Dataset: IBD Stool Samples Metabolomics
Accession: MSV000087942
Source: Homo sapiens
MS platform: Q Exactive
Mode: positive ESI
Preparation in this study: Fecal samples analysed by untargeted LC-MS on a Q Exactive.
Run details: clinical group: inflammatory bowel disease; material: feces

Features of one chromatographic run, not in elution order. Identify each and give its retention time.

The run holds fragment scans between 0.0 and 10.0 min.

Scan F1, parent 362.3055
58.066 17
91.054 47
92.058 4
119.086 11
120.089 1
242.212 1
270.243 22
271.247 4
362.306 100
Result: Composition C23H40NO2+; not identified further. Eluted at 4.2 min.
Peaks: m/z 362.306 precursor; m/z 270.243 C16H32NO2+ (loss of C7H8); m/z 119.086 C9H11+; m/z 91.054 C7H7+; m/z 58.066 C3H8N+

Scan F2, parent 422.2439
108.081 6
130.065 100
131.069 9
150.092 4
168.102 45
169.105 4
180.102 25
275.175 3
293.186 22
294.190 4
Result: Ion C25H32N3O3+, likely [M+H]+ of C25H31N3O3; structure open. Eluted at 4.2 min.
Peaks: m/z 293.186 C16H25N2O3+ (loss of C9H7N); m/z 180.102 C10H14NO2+; m/z 168.102 C9H14NO2+; m/z 150.092 C9H12NO+; m/z 130.065 C9H8N+; m/z 108.081 C7H10N+

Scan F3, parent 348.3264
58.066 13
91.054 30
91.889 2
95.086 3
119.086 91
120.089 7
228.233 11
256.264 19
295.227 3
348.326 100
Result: Composition C23H42NO+; not identified further. Class: Benzene and substituted derivatives. Eluted at 4.2 min.
Peaks: m/z 348.326 precursor; m/z 256.264 C16H34NO+ (loss of C7H8); m/z 228.233 C14H30NO+ (loss of C9H12); m/z 119.086 C9H11+; m/z 91.054 C7H7+; m/z 58.066 C3H8N+

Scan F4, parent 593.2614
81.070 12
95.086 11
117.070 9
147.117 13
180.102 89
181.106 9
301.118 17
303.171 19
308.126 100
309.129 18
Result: Composition C34H38N2NaO6+; not identified further. Another ion of the same compound would help confirm this. Eluted at 4.6 min.
Peaks: m/z 308.126 C17H19NNaO3+; m/z 303.171 C17H23N2O3+; m/z 301.118 C16H17N2O4+; m/z 180.102 C10H14NO2+; m/z 147.117 C11H15+; m/z 117.070 C9H9+; m/z 95.086 C7H11+; m/z 81.070 C6H9+

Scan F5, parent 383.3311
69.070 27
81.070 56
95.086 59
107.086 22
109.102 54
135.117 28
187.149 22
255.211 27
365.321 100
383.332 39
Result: Composition C27H43O+; not identified further. Class: Steroids and steroid derivatives. Eluted at 5.0 min.
Peaks: m/z 383.332 precursor; m/z 365.321 C27H41+ (loss of H2O); m/z 255.211 C19H27+ (loss of C8H16O); m/z 187.149 C14H19+ (loss of C13H24O); m/z 135.117 C10H15+; m/z 109.102 C8H13+; m/z 107.086 C8H11+; m/z 95.086 C7H11+; m/z 81.070 C6H9+; m/z 69.070 C5H9+

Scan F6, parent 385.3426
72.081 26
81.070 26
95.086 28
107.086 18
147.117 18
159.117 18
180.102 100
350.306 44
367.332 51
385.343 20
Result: Ion C22H45N2O3+, likely [M+H]+ of C22H44N2O3; structure open. Eluted at 4.1 min.
Peaks: m/z 385.343 precursor; m/z 367.332 C22H43N2O2+ (loss of H2O); m/z 350.306 C22H40NO2+ (loss of H2O + NH3); m/z 180.102 C10H14NO2+; m/z 159.117 C12H15+; m/z 147.117 C11H15+; m/z 107.086 C8H11+; m/z 95.086 C7H11+; m/z 81.070 C6H9+; m/z 72.081 C4H10N+

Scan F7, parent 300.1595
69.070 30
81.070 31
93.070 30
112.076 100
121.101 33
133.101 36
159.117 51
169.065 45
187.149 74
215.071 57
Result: Ion C18H22NO3+, likely [M+H]+ of C18H21NO3; structure open. Eluted at 4.2 min.
Possible structures for C18H21NO3 [M+H]+ (probability): O=C(C=CC=CC=Cc1ccc(O)c(O)c1)N1CCCCC1, p=0.44; O=C(CC=CC=Cc1ccc2c(c1)OCO2)N1CCCCC1, p=0.06; something else, p=0.50
Peaks: m/z 215.071 C13H11O3+ (loss of C5H11N); m/z 187.149 C14H19+ (loss of C4H3NO3); m/z 169.065 C12H9O+ (loss of C6H13NO2); m/z 159.117 C12H15+ (loss of C6H7NO3); m/z 133.101 C10H13+ (loss of C8H9NO3); m/z 121.101 C9H13+ (loss of C9H9NO3); m/z 112.076 C6H10NO+ (loss of C12H12O2); m/z 93.070 C7H9+; m/z 81.070 C6H9+; m/z 69.070 C5H9+

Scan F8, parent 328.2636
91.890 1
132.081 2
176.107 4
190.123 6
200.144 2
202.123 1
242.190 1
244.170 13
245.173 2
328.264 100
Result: Composition C22H34NO+; not identified further. Eluted at 4.3 min.
Peaks: m/z 328.264 precursor; m/z 244.170 C16H22NO+ (loss of C6H12); m/z 242.190 C17H24N+ (loss of C5H10O); m/z 202.123 C13H16NO+ (loss of C9H18); m/z 200.144 C14H18N+ (loss of C8H16O); m/z 190.123 C12H16NO+ (loss of C10H18); m/z 176.107 C11H14NO+ (loss of C11H20); m/z 132.081 C9H10N+ (loss of C13H24O)

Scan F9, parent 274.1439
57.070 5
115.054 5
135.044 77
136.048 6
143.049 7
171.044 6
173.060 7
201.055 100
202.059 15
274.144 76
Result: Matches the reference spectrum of Piperlonguminine. Formula C16H19NO3, ion [M+H]+, structure CC(C)CNC(=O)C=CC=Cc1ccc2c(c1)OCO2. Eluted at 4.5 min.
Peaks: m/z 274.144 precursor; m/z 201.055 C12H9O3+ (loss of C4H11N); m/z 173.060 C11H9O2+ (loss of C5H11NO); m/z 171.044 C11H7O2+ (loss of C5H13NO); m/z 143.049 C10H7O+ (loss of C6H13NO2); m/z 135.044 C8H7O2+ (loss of C8H13NO); m/z 115.054 C9H7+ (loss of C7H13NO3); m/z 57.070 C4H9+

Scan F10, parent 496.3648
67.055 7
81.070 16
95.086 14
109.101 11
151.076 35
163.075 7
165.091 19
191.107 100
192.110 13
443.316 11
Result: Ion C28H50NO6+, likely [M+NH4]+ of C28H46O6; structure open. Eluted at 4.9 min.
Peaks: m/z 443.316 C28H43O4+ (loss of 2 H2O + NH3); m/z 191.107 C12H15O2+; m/z 165.091 C10H13O2+; m/z 163.075 C10H11O2+; m/z 151.076 C9H11O2+; m/z 109.101 C8H13+; m/z 95.086 C7H11+; m/z 81.070 C6H9+; m/z 67.055 C5H7+

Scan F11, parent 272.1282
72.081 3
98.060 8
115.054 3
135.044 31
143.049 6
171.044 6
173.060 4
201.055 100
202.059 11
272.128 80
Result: Level 2: Piperyline | C16H17NO3 | [M+H]+ | O=C(C=CC=Cc1ccc2c(c1)OCO2)N1CCCC1. Compound class: Benzodioxoles. Eluted at 4.2 min.
Peaks: m/z 272.128 precursor; m/z 201.055 C12H9O3+ (loss of C4H9N); m/z 173.060 C11H9O2+ (loss of C5H9NO); m/z 171.044 C11H7O2+ (loss of C5H11NO); m/z 143.049 C10H7O+ (loss of C6H11NO2); m/z 135.044 C8H7O2+ (loss of C8H11NO); m/z 115.054 C9H7+ (loss of C7H11NO3); m/z 98.060 C5H8NO+ (loss of C11H10O2)

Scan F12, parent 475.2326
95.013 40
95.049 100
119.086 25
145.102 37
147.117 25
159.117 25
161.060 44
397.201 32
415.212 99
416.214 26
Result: Ion C26H35O8+, likely [M+H]+ of C26H34O8; structure open. Eluted at 4.4 min.
Peaks: m/z 415.212 C24H31O6+ (loss of C2H4O2); m/z 397.201 C24H29O5+ (loss of C2H6O3); m/z 161.060 C10H9O2+; m/z 159.117 C12H15+; m/z 147.117 C11H15+; m/z 145.102 C11H13+; m/z 119.086 C9H11+; m/z 95.049 C6H7O+; m/z 95.013 C5H3O2+

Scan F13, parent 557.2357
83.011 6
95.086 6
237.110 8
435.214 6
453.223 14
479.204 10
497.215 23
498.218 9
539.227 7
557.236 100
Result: Ion C28H38NaO10+, likely [M+Na]+ of C28H38O10; structure open. Eluted at 4.4 min.
Peaks: m/z 557.236 precursor; m/z 539.227 C28H36NaO9+ (loss of H2O); m/z 497.215 C26H34NaO8+ (loss of C2H4O2); m/z 479.204 C26H32NaO7+ (loss of C2H6O3); m/z 435.214 C25H32NaO5+ (loss of C3H6O5); m/z 237.110 C11H18NaO4+; m/z 95.086 C7H11+; m/z 83.011 C2H4NaO2+

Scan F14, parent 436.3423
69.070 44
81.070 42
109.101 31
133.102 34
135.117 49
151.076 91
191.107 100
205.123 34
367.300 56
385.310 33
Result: Composition C26H46NO4+; not identified further. Eluted at 5.0 min.
Peaks: m/z 205.123 C13H17O2+; m/z 191.107 C12H15O2+; m/z 151.076 C9H11O2+; m/z 135.117 C10H15+; m/z 133.102 C10H13+; m/z 109.101 C8H13+; m/z 81.070 C6H9+; m/z 69.070 C5H9+

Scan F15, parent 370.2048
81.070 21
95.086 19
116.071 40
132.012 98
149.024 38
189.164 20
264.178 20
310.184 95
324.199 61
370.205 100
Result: Ion C19H32NO4S+, likely [M+H]+ of C19H31NO4S; structure open. Class: Carboxylic acids and derivatives. Eluted at 4.2 min.
Peaks: m/z 370.205 precursor; m/z 324.199 C18H30NO2S+ (loss of CH2O2); m/z 310.184 C17H28NO2S+ (loss of C2H4O2); m/z 264.178 C16H26NS+ (loss of C3H6O4); m/z 189.164 C14H21+ (loss of C5H11NO4S); m/z 149.024 C8H5O3+; m/z 132.012 C4H6NO2S+; m/z 116.071 C5H10NO2+; m/z 95.086 C7H11+; m/z 81.070 C6H9+

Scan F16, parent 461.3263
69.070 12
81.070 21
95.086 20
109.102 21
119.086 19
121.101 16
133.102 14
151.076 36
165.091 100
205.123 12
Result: Composition C28H45O5+; not identified further. Eluted at 5.1 min.
Peaks: m/z 205.123 C13H17O2+; m/z 165.091 C10H13O2+; m/z 151.076 C9H11O2+; m/z 133.102 C10H13+; m/z 121.101 C9H13+; m/z 119.086 C9H11+; m/z 109.102 C8H13+; m/z 95.086 C7H11+; m/z 81.070 C6H9+; m/z 69.070 C5H9+

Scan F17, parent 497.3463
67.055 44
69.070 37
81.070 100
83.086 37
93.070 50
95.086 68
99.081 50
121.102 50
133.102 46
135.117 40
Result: Best ion formula, uncertain: C28H49O7+. Another ion of the same compound would help confirm this. Eluted at 4.7 min.
Peaks: m/z 135.117 C10H15+; m/z 133.102 C10H13+; m/z 121.102 C9H13+; m/z 99.081 C6H11O+; m/z 95.086 C7H11+; m/z 93.070 C7H9+; m/z 83.086 C6H11+; m/z 81.070 C6H9+; m/z 69.070 C5H9+; m/z 67.055 C5H7+

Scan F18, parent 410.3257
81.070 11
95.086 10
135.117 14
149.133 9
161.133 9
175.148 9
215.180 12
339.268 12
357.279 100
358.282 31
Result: Composition C24H44NO4+; not identified further. Class: Steroids and steroid derivatives. Eluted at 4.9 min.
Peaks: m/z 357.279 C24H37O2+ (loss of 2 H2O + NH3); m/z 339.268 C24H35O+ (loss of H9NO3); m/z 215.180 C16H23+ (loss of C8H21NO4); m/z 175.148 C13H19+; m/z 161.133 C12H17+; m/z 149.133 C11H17+; m/z 135.117 C10H15+; m/z 95.086 C7H11+; m/z 81.070 C6H9+

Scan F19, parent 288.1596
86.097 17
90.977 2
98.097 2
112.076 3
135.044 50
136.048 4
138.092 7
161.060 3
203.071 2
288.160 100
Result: Neutral formula C17H21NO3 ([M+H]+); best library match Piperanine, SMILES O=C(C=CCCc1ccc2c(c1)OCO2)N1CCCCC1. Belongs to Organoheterocyclic compounds / Benzodioxoles. Eluted at 4.5 min.
Peaks: m/z 288.160 precursor; m/z 203.071 C12H11O3+ (loss of C5H11N); m/z 161.060 C10H9O2+ (loss of C7H13NO); m/z 138.092 C8H12NO+ (loss of C9H10O2); m/z 135.044 C8H7O2+ methylenedioxybenzyl or methoxybenzoyl; m/z 112.076 C6H10NO+ (loss of C11H12O2); m/z 98.097 C6H12N+ (loss of C11H10O3); m/z 86.097 C5H12N+

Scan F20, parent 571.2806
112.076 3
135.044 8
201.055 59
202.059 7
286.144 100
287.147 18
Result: Composition C34H39N2O6+; not identified further. Eluted at 4.6 min.
Peaks: m/z 286.144 C17H20NO3+; m/z 201.055 C12H9O3+; m/z 135.044 C8H7O2+

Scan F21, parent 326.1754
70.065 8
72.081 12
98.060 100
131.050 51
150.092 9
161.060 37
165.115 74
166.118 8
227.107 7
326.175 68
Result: Composition C20H24NO3+; not identified further. Class: Benzodioxoles. Eluted at 5.1 min.
Peaks: m/z 326.175 precursor; m/z 227.107 C15H15O2+ (loss of C5H9NO); m/z 165.115 C10H15NO+•; m/z 161.060 C10H9O2+ (loss of C10H15NO); m/z 150.092 C9H12NO+ (loss of C11H12O2); m/z 131.050 C9H7O+ (loss of C11H17NO2); m/z 98.060 C5H8NO+; m/z 72.081 C4H10N+; m/z 70.065 C4H8N+

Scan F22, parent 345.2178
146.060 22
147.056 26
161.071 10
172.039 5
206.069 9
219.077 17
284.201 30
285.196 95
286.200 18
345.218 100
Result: Ion C20H29N2O3+, likely [M+H]+ of C20H28N2O3; structure open. Eluted at 4.4 min.
Peaks: m/z 345.218 precursor; m/z 285.196 C18H25N2O+ (loss of C2H4O2); m/z 284.201 C19H26NO+ (loss of CH3NO2); m/z 219.077 C11H11N2O3+ (loss of C9H18); m/z 172.039 C10H6NO2+ (loss of C10H23NO); m/z 161.071 C9H9N2O+ (loss of C11H20O2); m/z 147.056 C8H7N2O+ (loss of C12H22O2); m/z 146.060 C9H8NO+ (loss of C11H21NO2)

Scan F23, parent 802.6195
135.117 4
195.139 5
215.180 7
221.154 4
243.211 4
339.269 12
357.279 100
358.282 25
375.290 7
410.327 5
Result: Composition C48H84NO8+; not identified further. Another ion of the same compound would help confirm this. Eluted at 4.9 min.
Peaks: m/z 410.327 C24H44NO4+; m/z 375.290 C24H39O3+; m/z 357.279 C24H37O2+; m/z 339.269 C24H35O+; m/z 221.154 C14H21O2+; m/z 215.180 C16H23+; m/z 195.139 C12H19O2+

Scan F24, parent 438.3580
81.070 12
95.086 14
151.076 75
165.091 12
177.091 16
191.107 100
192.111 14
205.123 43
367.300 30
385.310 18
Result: Best ion formula, uncertain: C26H48NO4+. Eluted at 5.0 min.
Peaks: m/z 385.310 C26H41O2+ (loss of 2 H2O + NH3); m/z 367.300 C26H39O+ (loss of H9NO3); m/z 205.123 C13H17O2+; m/z 191.107 C12H15O2+; m/z 177.091 C11H13O2+; m/z 165.091 C10H13O2+; m/z 151.076 C9H11O2+; m/z 95.086 C7H11+; m/z 81.070 C6H9+

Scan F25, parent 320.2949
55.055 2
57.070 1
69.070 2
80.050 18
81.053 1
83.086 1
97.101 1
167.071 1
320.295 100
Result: Ion C21H38NO+, likely [M]+ of C21H38NO; structure open. Class: Pyridines and derivatives. Eluted at 4.2 min.
Possible structures for C21H38NO [M]+ (probability): 16-pyridin-1-ium-1-ylhexadecan-1-ol, OCCCCCCCCCCCCCCCC[n+]1ccccc1, p=0.16; something else, p=0.84
Peaks: m/z 320.295 precursor; m/z 97.101 C7H13+; m/z 83.086 C6H11+; m/z 80.050 C5H6N+; m/z 69.070 C5H9+; m/z 55.055 C4H7+

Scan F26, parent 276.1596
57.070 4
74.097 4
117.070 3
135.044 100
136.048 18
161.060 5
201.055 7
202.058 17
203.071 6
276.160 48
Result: Composition C16H22NO3+; not identified further. Class: Benzodioxoles. Eluted at 4.4 min.
Peaks: m/z 276.160 precursor; m/z 203.071 C12H11O3+ (loss of C4H11N); m/z 161.060 C10H9O2+ (loss of C6H13NO); m/z 135.044 C8H7O2+ (loss of C8H15NO); m/z 74.097 C4H12N+
